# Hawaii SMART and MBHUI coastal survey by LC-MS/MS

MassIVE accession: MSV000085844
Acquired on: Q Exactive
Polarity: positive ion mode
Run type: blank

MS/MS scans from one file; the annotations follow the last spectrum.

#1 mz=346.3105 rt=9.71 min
79.055 2 C6H7+
81.071 6 C6H9+
84.081 3 C5H10N+
85.065 2
85.102 2 C6H13+
87.045 7
89.060 7
91.055 40 C7H7+
93.070 2
95.086 8 C7H11+
107.086 5 C8H11+
109.101 3 C8H13+
114.128 10 C7H16N+
119.086 2 C9H11+
121.101 2 C9H13+
123.117 2 C9H15+
131.086 3 C10H11+
136.112 3 C9H14N+
141.127 2 C9H17O+
145.122 3
149.096 6 C10H13O+
155.143 3 C10H19O+
167.107 5
172.943 2
211.206 45 C14H27O+
233.190 12 C16H25O+
254.248 16 C16H32NO+ loss of C7H8
346.311 100 C23H40NO+ precursor
#2 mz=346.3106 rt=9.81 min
81.071 6 C6H9+
84.081 3 C5H10N+
85.065 3 C5H9O+
87.045 3
89.060 6
91.055 22 C7H7+
93.070 5 C7H9+
95.086 8 C7H11+
105.070 7 C8H9+
107.086 3 C8H11+
109.101 3 C8H13+
114.128 4 C7H16N+
119.086 4 C9H11+
133.065 12 C9H9O+
133.101 5 C10H13+
135.081 2 C9H11O+
141.127 6 C9H17O+
145.122 3
149.096 3 C10H13O+
151.112 4 C10H15O+
155.143 3 C10H19O+
167.107 3
168.138 7 C10H18NO+
211.206 42 C14H27O+
212.237 11 C14H30N+
233.190 5 C16H25O+
254.248 6 C16H32NO+ loss of C7H8
346.311 100 C23H40NO+ precursor
#3 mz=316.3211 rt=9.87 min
85.102 2 C6H13+
88.076 14
106.087 26
298.310 1
316.322 100 C19H42NO2+ precursor
#4 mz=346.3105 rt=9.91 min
81.071 9 C6H9+
83.086 3
91.055 12 C7H7+
95.086 13 C7H11+
100.113 8 C6H14N+
105.070 4
109.102 7 C8H13+
123.117 3
133.065 8 C9H9O+
136.112 10 C9H14N+
143.107 4
211.206 100 C14H27O+
212.237 5 C14H30N+
247.206 5 C17H27O+ loss of C6H13N
346.311 70 C23H40NO+ precursor
#5 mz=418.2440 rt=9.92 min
81.070 4 C6H9+
83.050 6 C5H7O+
85.065 5 C5H9O+
93.070 7 C7H9+
95.050 6 C6H7O+
95.086 5 C7H11+
101.060 21 C5H9O2+
107.086 6 C8H11+
111.044 45 C6H7O2+
119.086 4 C9H11+
129.055 57 C6H9O3+
133.101 5 C10H13+
147.065 33 C6H11O4+
149.060 5 C9H9O2+
153.091 7 C9H13O2+
154.122 8 C9H16NO+
183.102 29 C10H15O3+
189.128 5 C13H17O+
201.112 100 C10H17O4+
217.122 9
249.149 11
255.158 6
277.143 19
309.169 5
329.159 10
369.192 4 C19H29O7+ loss of CH7NO
401.217 26
403.963 5
#6 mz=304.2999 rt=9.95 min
85.102 2
91.055 60 C7H7+
136.112 43 C9H14N+
212.237 14 C14H30N+ loss of C7H8
304.301 100 C21H38N+ precursor
#7 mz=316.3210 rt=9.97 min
85.102 1 C6H13+
88.076 11
102.092 2
106.087 15
267.196 1
298.310 5
316.323 100 C19H42NO2+ precursor
#8 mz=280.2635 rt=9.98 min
79.055 17 C6H7+
81.071 94 C6H9+
83.086 44 C6H11+
91.055 17 C7H7+
93.070 27 C7H9+
95.086 100 C7H11+
97.065 14 C6H9O+
97.102 36 C7H13+
100.076 17 C5H10NO+
105.070 18 C8H9+
107.086 22 C8H11+
109.102 65 C8H13+
114.092 16 C6H12NO+
119.086 25 C9H11+
121.101 32 C9H13+
123.117 34 C9H15+
133.101 36 C10H13+
135.117 23 C10H15+
147.117 26 C11H15+
149.023 17
149.133 21 C11H17+
150.027 14
161.133 23
163.148 15 C12H19+
175.148 16
245.227 70 C18H29+ loss of H2O + NH3
263.237 59 C18H31O+ loss of NH3
280.264 52 C18H34NO+ precursor

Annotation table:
1 (346.3105): Composition C23H40NO+; not identified further.
Chance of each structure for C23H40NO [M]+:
- 0.12 CCCCCCCCCC(=O)CCCC[N+](C)(C)Cc1ccccc1 (in silico)
- 0.88 something else
2 (346.3106): C23H40NO+; most likely C23H39NO as [M+H]+. No structure assigned. Confidence 0.76.
3 (316.3211): Composition C19H42NO2+; not identified further.
4 (346.3105): C23H40NO+; most likely C23H40NO as [M]+. No structure assigned. Class: Benzene and substituted derivatives.
Chance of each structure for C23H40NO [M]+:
- 0.17 CCCCCCCCCCC(=O)CCC[N+](C)(C)Cc1ccccc1 (in silico)
- 0.83 something else
5 (418.2440): Composition C20H36NO8+; not identified further.
6 (304.2999): C21H38N+; most likely C21H38N as [M]+. No structure assigned.
Chance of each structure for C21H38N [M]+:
- 0.30 Benzododecinium, CCCCCCCCCCCC[N+](C)(C)Cc1ccccc1
- 0.05 benzyl-dodecan-2-yl-dimethylazanium, CCCCCCCCCCC(C)[N+](C)(C)Cc1ccccc1
- 0.65 something else
7 (316.3210): Composition C19H42NO2+; not identified further. Confidence 1.00.
8 (280.2635): Composition C18H34NO+; not identified further. Confidence 0.99.
